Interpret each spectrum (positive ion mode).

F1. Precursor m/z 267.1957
{"msms": {"267.196": [523, "C16H27O3+ (precursor)"], "249.185": [372, "C16H25O2+ loss of H2O"], "169.086": [650, "C9H13O3+ loss of C7H14"], "123.081": 1000, "121.102": 523, "109.101": [652, "C8H13+ loss of C8H14O3"], "109.065": [610, "C7H9O+ loss of C9H18O2"], "95.086": [614, "C7H11+ loss of C9H16O3"], "81.070": [405, "C6H9+ loss of C10H18O3"], "69.070": [466, "C5H9+ loss of C11H18O3"]}}
Result: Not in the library, but it fragments like b-Caryophyllene oxide (C=C1CCC2OC2(C)CCC2C1CC2(C)C) offset by +46.0055 = +CH2O2. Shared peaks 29, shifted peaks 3. That gives C16H26O3 ([M+H]+). Treat the relationship as a lead only. Eluted at 4.5 min.

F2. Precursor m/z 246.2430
{"msms": {"246.243": [1000, "C14H32NO2+ (precursor)"], "171.102": 84, "124.087": 101, "111.081": [120, "C7H11O+ loss of C7H21NO"], "101.060": [167, "C5H9O2+ loss of C9H23N"], "97.065": [147, "C6H9O+ loss of C8H23NO"], "88.076": 59, "83.086": [67, "C6H11+ loss of C8H21NO2"], "69.070": [74, "C5H9+ loss of C9H23NO2"], "59.050": [116, "C3H7O+ loss of C11H25NO"]}}
Result: Composition C14H32NO2+; not identified further. Estimated probability 0.99. Eluted at 3.7 min.

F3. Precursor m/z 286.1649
{"msms": {"253.144": 207, "235.133": 143, "169.123": [385, "C10H17O2+ loss of C4H7NO3"], "123.117": [103, "C9H15+ loss of C5H9NO5"], "123.081": 272, "121.101": 109, "113.060": [1000, "C6H9O2+ loss of C8H15NO3"], "109.065": [105, "C7H9O+ loss of C7H15NO4"], "103.039": [136, "C4H7O3+ loss of C10H17NO2"], "101.060": [181, "C5H9O2+ loss of C9H15NO3"]}}
Result: Tentative composition C14H24NO5+. Estimated probability 0.65. Eluted at 2.7 min.

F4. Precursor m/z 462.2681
{"msms": {"462.268": [350, "C26H40NO4S+ (precursor)"], "337.253": [388, "C24H33O+ loss of C2H7NO3S"], "319.242": [254, "C24H31+ loss of C2H9NO4S"], "208.064": [250, "C7H14NO4S+"], "199.149": [208, "C15H19+"], "161.133": [272, "C12H17+"], "159.117": [344, "C12H15+"], "147.117": [215, "C11H15+"], "126.022": [1000, "C2H8NO3S+"], "97.065": 222}}
Result: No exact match. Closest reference: (((7a,12b)-7,12-dihydroxy-24-oxocholan-24-yl)amino)ethanesulfonic acid, CC(CCC(=O)NCCS(=O)(=O)O)C1CCC2C3C(O)CC4CCCCC4(C)C3CC(O)C12C ([M+H-2H2O]+ 464.2829), shifted by -2.0157 (-H2). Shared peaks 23, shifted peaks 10. Ion formula C26H40NO4S+. The link is tentative. Eluted at 3.2 min.

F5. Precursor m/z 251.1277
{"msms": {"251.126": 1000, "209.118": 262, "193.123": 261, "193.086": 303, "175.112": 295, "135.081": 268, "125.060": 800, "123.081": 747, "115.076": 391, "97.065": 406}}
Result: Unassigned. Eluted at 3.0 min.

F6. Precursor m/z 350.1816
{"msms": {"123.081": 433, "115.076": [365, "C6H11O2+"], "113.060": [431, "C6H9O2+"], "111.081": [333, "C7H11O+"], "109.065": [274, "C7H9O+"], "101.060": [540, "C5H9O2+"], "99.044": [583, "C5H7O2+"], "97.065": [1000, "C6H9O+"], "83.049": [305, "C5H7O+"], "57.034": [242, "C3H5O+"]}}
Result: Likely formula C15H24O8 ([M+NH4]+, ion C15H28NO8+). Estimated probability 0.92. Eluted at 3.3 min.

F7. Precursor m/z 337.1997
{"msms": {"337.199": [1000, "C17H30NaO5+ (precursor)"], "319.189": [216, "C17H28NaO4+ loss of H2O"], "277.177": [593, "C15H26NaO3+ loss of C2H4O2"], "123.081": 864, "121.101": 388, "109.101": [318, "C8H13+"], "109.065": [282, "C7H9O+"], "107.086": [221, "C8H11+"], "97.065": [359, "C6H9O+"], "95.086": [280, "C7H11+"]}}
Result: Composition C17H30NaO5+; not identified further. This ion alone may not settle the call. Estimated probability 0.95. Eluted at 4.3 min.

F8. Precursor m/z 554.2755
{"msms": {"536.268": 32, "518.255": 36, "430.265": 58, "429.262": [194, "C24H38NaO5+ loss of C2H7NO3S"], "411.250": 107, "393.241": 77, "148.004": 1000}}
Result: Likely formula C26H45NO8S ([M+Na]+, ion C26H45NNaO8S+). Class: Steroids and steroid derivatives. Estimated probability 0.95. Eluted at 3.0 min.
Chance of each structure for C26H45NO8S [M+Na]+: 0.08 CC(CCC(=O)NCCS(=O)(=O)O)C1CCC2C3C(O)C(O)C4CC(O)CCC4(C)C3CC(O)C12C (in silico); 0.04 CC(CCC(=O)NCCS(=O)(=O)O)C1CCC2C3C(O)CC4C(O)C(O)CCC4(C)C3CC(O)C12C; 0.88 other

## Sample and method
Sample origin: Mus musculus
Mass spectrometer: Q Exactive
Preparation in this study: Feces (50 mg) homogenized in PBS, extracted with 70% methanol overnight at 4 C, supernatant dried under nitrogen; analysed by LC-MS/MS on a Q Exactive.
Material: feces
Treatment: mono-colonized with Bacteroides dorei
Data set: Mono-Colonized GF Reporter Mice
